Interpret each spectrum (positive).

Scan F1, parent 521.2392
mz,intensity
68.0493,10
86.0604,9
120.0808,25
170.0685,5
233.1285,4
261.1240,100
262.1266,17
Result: Ion formula C28H33N4O6+; adduct and structure open. Retention 7.4 min.
Fragment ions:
m/z 68.0493 C4H6N+
m/z 86.0604 C4H8NO+
m/z 120.0808 C8H10N+
m/z 233.1285 C13H17N2O2+
m/z 261.1240 C14H17N2O3+

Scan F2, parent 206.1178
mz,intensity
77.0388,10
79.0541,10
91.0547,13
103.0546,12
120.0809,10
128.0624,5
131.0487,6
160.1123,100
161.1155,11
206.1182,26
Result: Ion formula C12H16NO2+; adduct and structure open. Retention 7.6 min.
Fragment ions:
m/z 77.0388 C6H5+
m/z 79.0541 C6H7+
m/z 91.0547 C7H7+
m/z 103.0546 C8H7+
m/z 120.0809 C8H10N+ (C4H6O2 lost)
m/z 131.0487 C9H7O+ (C3H9NO lost)
m/z 160.1123 C11H14N+ (CH2O2 lost)
m/z 206.1182 C12H16NO2+ (precursor)

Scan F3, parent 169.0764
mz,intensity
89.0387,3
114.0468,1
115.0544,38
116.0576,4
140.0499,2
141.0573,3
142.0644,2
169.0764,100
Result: C11H8N2, seen as [M+H]+. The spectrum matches Norharman, c1ccc2c(c1)[nH]c1cnccc12 (MSI level 2). Retention 7.6 min.
Fragment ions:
m/z 89.0387 C7H5+ (C4H4N2 lost)
m/z 115.0544 C9H7+ (C2H2N2 lost)
m/z 140.0499 C10H6N+ (CH3N lost)
m/z 142.0644 C10H8N+ (HCN lost)
m/z 169.0764 C11H9N2+ (precursor)

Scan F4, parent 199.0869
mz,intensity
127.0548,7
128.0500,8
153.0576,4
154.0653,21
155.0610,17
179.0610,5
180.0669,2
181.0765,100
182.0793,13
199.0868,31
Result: Likely formula C12H10N2O ([M+H]+, ion C12H11N2O+). Retention 7.6 min.
Possible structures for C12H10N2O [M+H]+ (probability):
OCc1nccc2c1[nH]c1ccccc12: 0.19
9H-pyrido[3,4-b]indol-3-ylmethanol, OCc1cc2c(cn1)[nH]c1ccccc12: 0.12
other: 0.69
Fragment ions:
m/z 127.0548 C10H7+ (C2H4N2O lost)
m/z 128.0500 C9H6N+ (C3H5NO lost)
m/z 154.0653 C11H8N+ (CH3NO lost)
m/z 155.0610 C10H7N2+ (C2H4O lost)
m/z 181.0765 C12H9N2+ (H2O lost)
m/z 199.0868 C12H11N2O+ (precursor)

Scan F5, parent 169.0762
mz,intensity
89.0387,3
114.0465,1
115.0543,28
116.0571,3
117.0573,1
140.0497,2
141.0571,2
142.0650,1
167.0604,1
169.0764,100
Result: Level 2: Norharman | C11H8N2 | [M+H]+ | c1ccc2c(c1)[nH]c1cnccc12. Retention 7.6 min.
Fragment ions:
m/z 115.0543 C9H7+ (C2H2N2 lost)
m/z 140.0497 C10H6N+ (CH3N lost)
m/z 142.0650 C10H8N+ (HCN lost)
m/z 169.0764 C11H9N2+ (precursor)

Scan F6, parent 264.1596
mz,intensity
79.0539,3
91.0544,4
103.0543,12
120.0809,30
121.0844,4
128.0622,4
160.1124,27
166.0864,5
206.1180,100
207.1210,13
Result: Likely formula C15H21NO3 ([M+H]+, ion C15H22NO3+). Likely class: Carboxylic acids and derivatives. Retention 7.6 min.
Possible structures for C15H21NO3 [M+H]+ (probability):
CC(=O)CC(C)(C)NC(Cc1ccccc1)C(=O)O (in silico): 0.11
other: 0.89
Fragment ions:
m/z 91.0544 C7H7+
m/z 103.0543 C8H7+
m/z 120.0809 C8H10N+
m/z 160.1124 C11H14N+
m/z 166.0864 C9H12NO2+ (C6H10O lost)
m/z 206.1180 C12H16NO2+ (C3H6O lost)

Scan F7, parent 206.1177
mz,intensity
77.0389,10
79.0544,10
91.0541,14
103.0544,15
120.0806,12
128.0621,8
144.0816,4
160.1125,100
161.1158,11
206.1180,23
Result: Ion formula C12H16NO2+; adduct and structure open. Likely class: Carboxylic acids and derivatives. Retention 7.7 min.
Fragment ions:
m/z 77.0389 C6H5+
m/z 79.0544 C6H7+
m/z 91.0541 C7H7+
m/z 103.0544 C8H7+
m/z 120.0806 C8H10N+ (C4H6O2 lost)
m/z 144.0816 C10H10N+ (C2H6O2 lost)
m/z 160.1125 C11H14N+ (CH2O2 lost)
m/z 206.1180 C12H16NO2+ (precursor)

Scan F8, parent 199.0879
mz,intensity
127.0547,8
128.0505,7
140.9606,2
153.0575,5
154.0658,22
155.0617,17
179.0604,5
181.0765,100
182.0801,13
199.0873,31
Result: Likely formula C12H10N2O ([M+H]+, ion C12H11N2O+). Retention 7.7 min.
Possible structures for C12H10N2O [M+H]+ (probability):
OCc1nccc2c1[nH]c1ccccc12: 0.19
9H-pyrido[3,4-b]indol-3-ylmethanol, OCc1cc2c(cn1)[nH]c1ccccc12: 0.12
other: 0.69
Fragment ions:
m/z 127.0547 C10H7+ (C2H4N2O lost)
m/z 128.0505 C9H6N+ (C3H5NO lost)
m/z 154.0658 C11H8N+ (CH3NO lost)
m/z 181.0765 C12H9N2+ (H2O lost)
m/z 199.0873 C12H11N2O+ (precursor)

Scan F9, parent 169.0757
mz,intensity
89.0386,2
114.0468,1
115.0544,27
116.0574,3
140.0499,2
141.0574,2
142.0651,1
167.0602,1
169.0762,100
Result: [M+H]+ of Norharman (C11H8N2); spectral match. c1ccc2c(c1)[nH]c1cnccc12. Retention 7.7 min.
Fragment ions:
m/z 89.0386 C7H5+ (C4H4N2 lost)
m/z 115.0544 C9H7+ (C2H2N2 lost)
m/z 140.0499 C10H6N+ (CH3N lost)
m/z 142.0651 C10H8N+ (HCN lost)
m/z 169.0762 C11H9N2+ (precursor)

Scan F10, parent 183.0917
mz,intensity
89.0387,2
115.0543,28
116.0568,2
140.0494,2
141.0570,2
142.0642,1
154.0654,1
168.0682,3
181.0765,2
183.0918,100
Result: [M+H]+, C12H10N2, Cc1nccc2c1[nH]c1ccccc12, Harman [level 2]. Retention 8.1 min.
Fragment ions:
m/z 89.0387 C7H5+ (C5H6N2 lost)
m/z 115.0543 C9H7+ (C3H4N2 lost)
m/z 140.0494 C10H6N+ (C2H5N lost)
m/z 154.0654 C11H8N+ (CH3N lost)
m/z 183.0918 C12H11N2+ (precursor)

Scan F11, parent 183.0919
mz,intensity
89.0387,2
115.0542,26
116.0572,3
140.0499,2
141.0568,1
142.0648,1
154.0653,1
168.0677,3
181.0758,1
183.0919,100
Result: Level 2: Harman | C12H10N2 | [M+H]+ | Cc1nccc2c1[nH]c1ccccc12. Retention 8.1 min.
Fragment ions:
m/z 89.0387 C7H5+ (C5H6N2 lost)
m/z 115.0542 C9H7+ (C3H4N2 lost)
m/z 140.0499 C10H6N+ (C2H5N lost)
m/z 142.0648 C10H8N+ (C2H3N lost)
m/z 154.0653 C11H8N+ (CH3N lost)
m/z 168.0677 C11H8N2+•
m/z 183.0919 C12H11N2+ (precursor)

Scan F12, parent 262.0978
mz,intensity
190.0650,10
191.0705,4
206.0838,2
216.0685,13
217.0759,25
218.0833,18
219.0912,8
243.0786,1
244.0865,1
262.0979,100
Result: Likely formula C16H11N3O ([M+H]+, ion C16H12N3O+). Retention 8.3 min.
Possible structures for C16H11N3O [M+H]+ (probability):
10H-indolo[3,2-b]quinoline-11-carboxamide, NC(=O)c1c2ccccc2nc2c1[nH]c1ccccc12: 0.25
other: 0.75
Fragment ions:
m/z 190.0650 C14H8N+ (C2H4N2O lost)
m/z 216.0685 C15H8N2+•
m/z 217.0759 C15H9N2+ (CH3NO lost)
m/z 218.0833 C15H10N2+•
m/z 219.0912 C15H11N2+ (HNCO lost)
m/z 244.0865 C16H10N3+ (H2O lost)
m/z 262.0979 C16H12N3O+ (precursor)

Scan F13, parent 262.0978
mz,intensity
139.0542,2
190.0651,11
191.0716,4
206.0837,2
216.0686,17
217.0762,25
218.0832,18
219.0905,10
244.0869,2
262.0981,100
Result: Likely formula C16H11N3O ([M+H]+, ion C16H12N3O+). Retention 8.3 min.
Possible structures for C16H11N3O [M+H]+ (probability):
10H-indolo[3,2-b]quinoline-11-carboxamide, NC(=O)c1c2ccccc2nc2c1[nH]c1ccccc12: 0.25
other: 0.75
Fragment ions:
m/z 139.0542 C11H7+
m/z 190.0651 C14H8N+ (C2H4N2O lost)
m/z 216.0686 C15H8N2+•
m/z 217.0762 C15H9N2+ (CH3NO lost)
m/z 218.0832 C15H10N2+•
m/z 244.0869 C16H10N3+ (H2O lost)
m/z 262.0981 C16H12N3O+ (precursor)

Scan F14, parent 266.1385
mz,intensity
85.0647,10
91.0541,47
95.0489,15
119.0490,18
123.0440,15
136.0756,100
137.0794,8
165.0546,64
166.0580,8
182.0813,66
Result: Ion formula C14H20NO4+; adduct and structure open. Likely class: Carboxylic acids and derivatives. Retention 8.6 min.
Fragment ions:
m/z 85.0647 C5H9O+
m/z 91.0541 C7H7+
m/z 95.0489 C6H7O+
m/z 119.0490 C8H7O+
m/z 123.0440 C7H7O2+
m/z 136.0756 C8H10NO+
m/z 165.0546 C9H9O3+
m/z 182.0813 C9H12NO3+ (C5H8O lost)

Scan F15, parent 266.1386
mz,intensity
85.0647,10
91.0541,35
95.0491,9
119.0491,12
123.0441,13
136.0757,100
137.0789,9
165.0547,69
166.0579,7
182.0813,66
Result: Ion formula C14H20NO4+; adduct and structure open. Likely class: Carboxylic acids and derivatives. Retention 8.7 min.
Fragment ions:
m/z 85.0647 C5H9O+
m/z 91.0541 C7H7+
m/z 95.0491 C6H7O+
m/z 119.0491 C8H7O+
m/z 123.0441 C7H7O2+
m/z 136.0757 C8H10NO+
m/z 165.0547 C9H9O3+
m/z 182.0813 C9H12NO3+ (C5H8O lost)

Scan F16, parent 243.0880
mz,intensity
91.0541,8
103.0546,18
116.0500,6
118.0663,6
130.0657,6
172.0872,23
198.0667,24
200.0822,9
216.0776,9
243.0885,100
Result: Putatively lumichrome (C12H10N4O2, [M+H]+): Cc1cc2nc3[nH]c(=O)[nH]c(=O)c3nc2cc1C. Retention 9.2 min.
Fragment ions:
m/z 91.0541 C7H7+
m/z 103.0546 C8H7+
m/z 116.0500 C8H6N+
m/z 130.0657 C9H8N+
m/z 172.0872 C10H10N3+ (C2HNO2 lost)
m/z 198.0667 C11H8N3O+ (CH3NO lost)
m/z 200.0822 C11H10N3O+ (HNCO lost)
m/z 216.0776 C11H10N3O2+ (HCN lost)
m/z 243.0885 C12H11N4O2+ (precursor)

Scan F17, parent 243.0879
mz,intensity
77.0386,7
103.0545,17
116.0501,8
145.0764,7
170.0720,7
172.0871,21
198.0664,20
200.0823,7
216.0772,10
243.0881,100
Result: Neutral formula C12H10N4O2 ([M+H]+); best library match lumichrome, SMILES Cc1cc2nc3[nH]c(=O)[nH]c(=O)c3nc2cc1C. Retention 9.2 min.
Fragment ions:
m/z 77.0386 C6H5+ phenyl
m/z 103.0545 C8H7+
m/z 116.0501 C8H6N+
m/z 145.0764 C9H9N2+ (C3H2N2O2 lost)
m/z 170.0720 C10H8N3+ (C2H3NO2 lost)
m/z 172.0871 C10H10N3+ (C2HNO2 lost)
m/z 198.0664 C11H8N3O+ (CH3NO lost)
m/z 200.0823 C11H10N3O+ (HNCO lost)
m/z 216.0772 C11H10N3O2+ (HCN lost)
m/z 243.0881 C12H11N4O2+ (precursor)

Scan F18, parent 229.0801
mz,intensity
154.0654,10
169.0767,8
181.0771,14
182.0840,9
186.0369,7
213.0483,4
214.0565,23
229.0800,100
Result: Likely formula C13H12N2S ([M+H]+, ion C13H13N2S+). Retention 9.8 min.
Possible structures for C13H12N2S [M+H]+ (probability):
1-methyl-4-methylthio-beta-carboline, CSc1cnc(C)c2[nH]c3ccccc3c12: 0.23
other: 0.77
Fragment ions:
m/z 154.0654 C11H8N+ (C2H5NS lost)
m/z 169.0767 C11H9N2+ (C2H4S lost)
m/z 181.0771 C12H9N2+ (CH4S lost)
m/z 182.0840 C12H10N2+•
m/z 186.0369 C11H8NS+ (C2H5N lost)
m/z 213.0483 C12H9N2S+ (CH4 lost)
m/z 214.0565 C12H10N2S+•
m/z 229.0800 C13H13N2S+ (precursor)

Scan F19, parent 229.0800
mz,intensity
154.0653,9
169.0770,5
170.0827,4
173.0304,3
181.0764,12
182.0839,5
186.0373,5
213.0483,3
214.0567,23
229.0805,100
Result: Likely formula C13H12N2S ([M+H]+, ion C13H13N2S+). Retention 9.8 min.
Possible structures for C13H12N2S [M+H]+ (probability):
1-methyl-4-methylthio-beta-carboline, CSc1cnc(C)c2[nH]c3ccccc3c12: 0.41
CSc1ccc2c(c1)[nH]c1c(C)nccc12 (in silico): 0.03
CSc1cc2c([nH]c3ccccc32)c(C)n1 (in silico): 0.03
other: 0.53
Fragment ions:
m/z 154.0653 C11H8N+ (C2H5NS lost)
m/z 169.0770 C11H9N2+ (C2H4S lost)
m/z 173.0304 C10H7NS+•
m/z 181.0764 C12H9N2+ (CH4S lost)
m/z 182.0839 C12H10N2+•
m/z 186.0373 C11H8NS+ (C2H5N lost)
m/z 213.0483 C12H9N2S+ (CH4 lost)
m/z 214.0567 C12H10N2S+•
m/z 229.0805 C13H13N2S+ (precursor)

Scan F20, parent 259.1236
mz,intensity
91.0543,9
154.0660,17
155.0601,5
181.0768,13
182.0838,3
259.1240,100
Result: Likely formula C18H14N2 ([M+H]+, ion C18H15N2+). Retention 10.3 min.
Possible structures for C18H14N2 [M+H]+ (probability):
1-benzyl-9H-pyrido[3,4-b]indole, c1ccc(Cc2nccc3c2[nH]c2ccccc23)cc1: 0.25
Marinoquinoline C, c1ccc(Cc2nc3ccccc3c3cc[nH]c23)cc1: 0.08
other: 0.67
Fragment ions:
m/z 91.0543 C7H7+
m/z 154.0660 C11H8N+
m/z 155.0601 C10H7N2+
m/z 181.0768 C12H9N2+ (C6H6 lost)
m/z 182.0838 C12H10N2+•
m/z 259.1240 C18H15N2+ (precursor)

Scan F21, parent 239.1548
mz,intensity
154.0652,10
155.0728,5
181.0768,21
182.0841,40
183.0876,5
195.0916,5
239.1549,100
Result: Ion formula C16H19N2+; adduct and structure open. Retention 10.8 min.
Fragment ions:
m/z 154.0652 C11H8N+ (C5H11N lost)
m/z 155.0728 C11H9N+•
m/z 181.0768 C12H9N2+ (C4H10 lost)
m/z 182.0841 C12H10N2+•
m/z 195.0916 C13H11N2+ (C3H8 lost)
m/z 239.1549 C16H19N2+ (precursor)

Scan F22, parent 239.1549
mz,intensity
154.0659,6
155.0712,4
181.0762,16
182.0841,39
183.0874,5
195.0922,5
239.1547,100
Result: Ion formula C16H19N2+; adduct and structure open. Retention 10.8 min.
Fragment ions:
m/z 154.0659 C11H8N+ (C5H11N lost)
m/z 181.0762 C12H9N2+ (C4H10 lost)
m/z 182.0841 C12H10N2+•
m/z 195.0922 C13H11N2+ (C3H8 lost)
m/z 239.1547 C16H19N2+ (precursor)

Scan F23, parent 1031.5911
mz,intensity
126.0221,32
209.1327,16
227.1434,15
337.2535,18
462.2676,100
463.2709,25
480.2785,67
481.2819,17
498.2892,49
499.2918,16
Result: Ion formula C52H91N2O14S2+; adduct and structure open. Likely class: Steroids and steroid derivatives. Retention 11.4 min.
Fragment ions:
m/z 126.0221 C2H8NO3S+
m/z 227.1434 C16H19O+
m/z 462.2676 C26H40NO4S+

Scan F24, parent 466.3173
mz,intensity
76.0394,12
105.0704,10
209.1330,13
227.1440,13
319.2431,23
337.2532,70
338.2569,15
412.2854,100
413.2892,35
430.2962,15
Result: glycocholic acid, C26H43NO6, [M+H]+, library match (level 2). SMILES OC1CC2C(C(O)CC3CC(O)CCC32C)C2CCC(C(C)CCC(=O)NCC(=O)O)C12C. Retention 12.0 min.
Fragment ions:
m/z 76.0394 C2H6NO2+
m/z 105.0704 C8H9+
m/z 209.1330 C16H17+
m/z 227.1440 C16H19O+
m/z 319.2431 C24H31+
m/z 337.2532 C24H33O+
m/z 412.2854 C26H38NO3+ (3 H2O lost)
m/z 430.2962 C26H40NO4+ (2 H2O lost)

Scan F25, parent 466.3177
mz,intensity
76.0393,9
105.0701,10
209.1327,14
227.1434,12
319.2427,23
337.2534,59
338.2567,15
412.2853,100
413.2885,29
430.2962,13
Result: Putatively glycocholic acid (C26H43NO6, [M+H]+): CC(CCC(=O)NCC(=O)O)C1CCC2C3C(O)CC4CC(O)CCC4(C)C3CC(O)C12C. Retention 12.1 min.
Fragment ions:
m/z 76.0393 C2H6NO2+
m/z 105.0701 C8H9+
m/z 209.1327 C16H17+
m/z 227.1434 C16H19O+
m/z 319.2427 C24H31+
m/z 337.2534 C24H33O+
m/z 412.2853 C26H38NO3+ (3 H2O lost)
m/z 430.2962 C26H40NO4+ (2 H2O lost)

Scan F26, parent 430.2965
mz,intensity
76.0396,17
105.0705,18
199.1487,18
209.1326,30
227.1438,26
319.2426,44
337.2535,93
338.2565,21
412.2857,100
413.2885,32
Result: [M+H-2H2O]+, C26H43NO6, CC(CCC(=O)NCC(=O)O)C1CCC2C3C(O)CC4CC(O)CCC4(C)C3CC(O)C12C, glycocholic acid [level 2]. Retention 12.1 min.
Fragment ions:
m/z 76.0396 C2H6NO2+
m/z 105.0705 C8H9+
m/z 199.1487 C15H19+
m/z 209.1326 C16H17+
m/z 227.1438 C16H19O+
m/z 319.2426 C24H31+
m/z 337.2535 C24H33O+ (C2H7NO3 lost)
m/z 412.2857 C26H38NO3+ (H2O lost)

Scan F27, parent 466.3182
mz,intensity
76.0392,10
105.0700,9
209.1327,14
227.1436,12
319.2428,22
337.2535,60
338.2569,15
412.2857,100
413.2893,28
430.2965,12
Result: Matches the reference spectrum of glycocholic acid. Formula C26H43NO6, ion [M+H]+, structure CC(CCC(=O)NCC(=O)O)C1CCC2C3C(O)CC4CC(O)CCC4(C)C3CC(O)C12C. Retention 12.1 min.
Fragment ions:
m/z 76.0392 C2H6NO2+
m/z 105.0700 C8H9+
m/z 209.1327 C16H17+
m/z 227.1436 C16H19O+
m/z 319.2428 C24H31+
m/z 337.2535 C24H33O+
m/z 412.2857 C26H38NO3+ (3 H2O lost)
m/z 430.2965 C26H40NO4+ (2 H2O lost)

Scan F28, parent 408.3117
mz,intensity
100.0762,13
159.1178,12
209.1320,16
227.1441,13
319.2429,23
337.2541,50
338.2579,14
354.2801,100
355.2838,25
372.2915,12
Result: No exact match. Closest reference: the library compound, CC(C)CNC(=O)CCC(C)C1CCC2C3C(O)CC4CC(O)CCC4(C)C3CC(O)C12C ([M+H]+ 464.3734), shifted by -56.0626 (-C4H8). Formula C24H41NO4, [M+H]+. The link is tentative. Retention 12.3 min.
Fragment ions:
m/z 100.0762 C5H10NO+
m/z 159.1178 C12H15+
m/z 209.1320 C16H17+
m/z 319.2429 C24H31+ (H11NO4 lost)
m/z 337.2541 C24H33O+ (H9NO3 lost)
m/z 354.2801 C24H36NO+ (3 H2O lost)
m/z 372.2915 C24H38NO2+ (2 H2O lost)

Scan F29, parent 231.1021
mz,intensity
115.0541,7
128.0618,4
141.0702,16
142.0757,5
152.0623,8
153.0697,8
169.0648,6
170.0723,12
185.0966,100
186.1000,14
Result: Likely formula C14H14O3 ([M+H]+, ion C14H15O3+). Retention 12.3 min.
Fragment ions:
m/z 115.0541 C9H7+
m/z 141.0702 C11H9+ (C3H6O3 lost)
m/z 153.0697 C12H9+ (C2H6O3 lost)
m/z 169.0648 C12H9O+ (C2H6O2 lost)
m/z 170.0723 C12H10O+•
m/z 185.0966 C13H13O+ (CH2O2 lost)

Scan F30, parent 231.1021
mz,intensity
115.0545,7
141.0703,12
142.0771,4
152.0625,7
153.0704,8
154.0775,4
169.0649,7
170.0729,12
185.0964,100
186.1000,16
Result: Likely formula C14H14O3 ([M+H]+, ion C14H15O3+). Retention 12.4 min.
Fragment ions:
m/z 115.0545 C9H7+
m/z 141.0703 C11H9+ (C3H6O3 lost)
m/z 153.0704 C12H9+ (C2H6O3 lost)
m/z 169.0649 C12H9O+ (C2H6O2 lost)
m/z 170.0729 C12H10O+•
m/z 185.0964 C13H13O+ (CH2O2 lost)

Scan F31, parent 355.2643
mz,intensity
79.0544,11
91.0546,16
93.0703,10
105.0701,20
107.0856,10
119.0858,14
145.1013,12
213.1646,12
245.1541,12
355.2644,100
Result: Ion formula C24H35O2+; adduct and structure open. Retention 13.0 min.
Fragment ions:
m/z 79.0544 C6H7+
m/z 91.0546 C7H7+
m/z 93.0703 C7H9+
m/z 105.0701 C8H9+
m/z 107.0856 C8H11+
m/z 119.0858 C9H11+
m/z 145.1013 C11H13+
m/z 213.1646 C16H21+
m/z 245.1541 C16H21O2+
m/z 355.2644 C24H35O2+ (precursor)

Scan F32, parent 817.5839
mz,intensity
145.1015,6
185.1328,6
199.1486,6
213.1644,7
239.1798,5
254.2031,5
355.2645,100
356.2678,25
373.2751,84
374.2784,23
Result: Ion formula C48H81O10+; adduct and structure open. Likely class: Steroids and steroid derivatives. Retention 13.0 min.
Possible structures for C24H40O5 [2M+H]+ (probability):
cholic acid, CC(CCC(=O)O)C1CCC2C3C(O)CC4CC(O)CCC4(C)C3CC(O)C12C: 0.30
other: 0.70
Fragment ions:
m/z 145.1015 C11H13+
m/z 185.1328 C14H17+
m/z 199.1486 C15H19+
m/z 213.1644 C16H21+
m/z 239.1798 C18H23+
m/z 355.2645 C24H35O2+
m/z 373.2751 C24H37O3+

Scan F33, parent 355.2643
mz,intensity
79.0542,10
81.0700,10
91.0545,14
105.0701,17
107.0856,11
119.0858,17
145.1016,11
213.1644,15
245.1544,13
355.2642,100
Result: Ion formula C24H35O2+; adduct and structure open. Retention 13.0 min.
Fragment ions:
m/z 79.0542 C6H7+
m/z 81.0700 C6H9+
m/z 91.0545 C7H7+
m/z 105.0701 C8H9+
m/z 107.0856 C8H11+
m/z 119.0858 C9H11+
m/z 145.1016 C11H13+
m/z 213.1644 C16H21+
m/z 245.1544 C16H21O2+
m/z 355.2642 C24H35O2+ (precursor)

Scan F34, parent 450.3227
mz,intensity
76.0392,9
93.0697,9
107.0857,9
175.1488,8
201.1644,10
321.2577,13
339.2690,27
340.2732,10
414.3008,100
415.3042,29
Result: C26H43NO5, [M+H]+: Glycoursodeoxycholic acid or an isomer (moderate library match). CC(CCC(=O)NCC(=O)O)C1CCC2C3C(O)CC4CC(O)CCC4(C)C3CCC12C Could also be glycodeoxycholic acid (CC(CCC(=O)NCC(=O)O)C1CCC2C3CCC4CC(O)CCC4(C)C3CC(O)C12C). Retention 13.3 min.
Fragment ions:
m/z 76.0392 C2H6NO2+
m/z 93.0697 C7H9+
m/z 107.0857 C8H11+
m/z 175.1488 C13H19+
m/z 201.1644 C15H21+
m/z 321.2577 C24H33+
m/z 339.2690 C24H35O+
m/z 414.3008 C26H40NO3+ (2 H2O lost)

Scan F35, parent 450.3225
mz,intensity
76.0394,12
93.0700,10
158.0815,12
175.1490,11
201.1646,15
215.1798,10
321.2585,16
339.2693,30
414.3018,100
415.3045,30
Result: C26H43NO5, [M+H]+: Glycoursodeoxycholic acid or an isomer (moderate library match). CC(CCC(=O)NCC(=O)O)C1CCC2C3C(O)CC4CC(O)CCC4(C)C3CCC12C Alternative with the same formula: glycodeoxycholic acid (CC(CCC(=O)NCC(=O)O)C1CCC2C3CCC4CC(O)CCC4(C)C3CC(O)C12C). Retention 13.3 min.
Fragment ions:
m/z 76.0394 C2H6NO2+
m/z 93.0700 C7H9+
m/z 158.0815 C7H12NO3+
m/z 175.1490 C13H19+
m/z 201.1646 C15H21+
m/z 215.1798 C16H23+
m/z 321.2585 C24H33+
m/z 339.2693 C24H35O+
m/z 414.3018 C26H40NO3+ (2 H2O lost)

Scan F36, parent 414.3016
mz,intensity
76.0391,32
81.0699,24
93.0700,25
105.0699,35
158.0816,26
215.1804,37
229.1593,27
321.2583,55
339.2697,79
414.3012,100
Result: Ion formula C26H40NO3+; adduct and structure open. Likely class: Steroids and steroid derivatives. Retention 13.4 min.
Fragment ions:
m/z 76.0391 C2H6NO2+
m/z 81.0699 C6H9+
m/z 93.0700 C7H9+
m/z 105.0699 C8H9+
m/z 158.0816 C7H12NO3+
m/z 215.1804 C16H23+
m/z 229.1593 C16H21O+
m/z 321.2583 C24H33+ (C2H7NO3 lost)
m/z 339.2697 C24H35O+ (C2H5NO2 lost)
m/z 414.3012 C26H40NO3+ (precursor)

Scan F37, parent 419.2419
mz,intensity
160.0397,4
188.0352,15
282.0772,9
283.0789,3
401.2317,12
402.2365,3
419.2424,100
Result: No confident match or formula. Retention 14.2 min.

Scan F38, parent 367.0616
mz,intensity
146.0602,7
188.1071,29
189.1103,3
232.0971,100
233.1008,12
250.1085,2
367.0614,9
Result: No confident match or formula. Retention 16.3 min.

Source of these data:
The study covers: Alphaproteobacteria, Gammaproteobacteria, Epsilonproteobacteria, Rubrobacteridae
Acquired on: maXis
Method: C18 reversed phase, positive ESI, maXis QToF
Material: bacterial cells
Extract: acetone extract of biomass
Study: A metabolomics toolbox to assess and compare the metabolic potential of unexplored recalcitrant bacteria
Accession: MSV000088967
